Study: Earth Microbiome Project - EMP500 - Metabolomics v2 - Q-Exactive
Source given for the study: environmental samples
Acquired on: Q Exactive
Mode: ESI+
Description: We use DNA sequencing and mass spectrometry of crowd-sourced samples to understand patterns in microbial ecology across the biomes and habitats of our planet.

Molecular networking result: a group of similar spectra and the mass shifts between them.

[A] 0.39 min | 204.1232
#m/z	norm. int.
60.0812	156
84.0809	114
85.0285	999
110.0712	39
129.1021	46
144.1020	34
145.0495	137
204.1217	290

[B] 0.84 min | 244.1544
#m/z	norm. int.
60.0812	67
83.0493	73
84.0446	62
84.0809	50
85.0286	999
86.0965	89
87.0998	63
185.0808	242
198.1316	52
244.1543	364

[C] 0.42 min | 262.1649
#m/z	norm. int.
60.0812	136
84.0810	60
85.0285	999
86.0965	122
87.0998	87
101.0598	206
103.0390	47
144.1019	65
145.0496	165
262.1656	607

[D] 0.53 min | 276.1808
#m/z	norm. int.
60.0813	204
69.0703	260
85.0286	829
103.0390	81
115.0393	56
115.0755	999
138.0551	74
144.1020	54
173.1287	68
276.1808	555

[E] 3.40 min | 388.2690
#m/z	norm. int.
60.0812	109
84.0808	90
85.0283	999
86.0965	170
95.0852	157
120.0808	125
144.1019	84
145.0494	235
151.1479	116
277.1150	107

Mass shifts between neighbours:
C vs B: delta m/z 18.0105, +H2O
D vs C: delta m/z 14.0159, +CH2
E vs C: delta m/z 126.1041, +C8H14O
B vs A: delta m/z 40.0312, +C3H4

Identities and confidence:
C: Fragments are those of a acylcarnitine. Mass fits CAR 5:0;O, C12H23NO5, as [M+H]+. Only the carbons, unsaturation and extra oxygens of the chain are known.
B: Lipid: CAR 5:1 (C12H21NO4, [M+H]+). Double-bond position and branching are not determined.
D: Level 3: CAR 6:0;O | C13H25NO5 | [M+H]+. The places of the oxygens and of any double bond are not determined.
E: [M+H]+ of CAR 13:1;O2, C20H37NO6 (rule-based lipid annotation). Only the carbons, unsaturation and extra oxygens of the chain are known.
A: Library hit: Acetylcarnitine; C9H17NO4; [M+H]+; CC(=O)OC(CC(=O)[O-])C[N+](C)(C)C. Shorthand CAR 2:0. Compound class: Fatty Acyls.
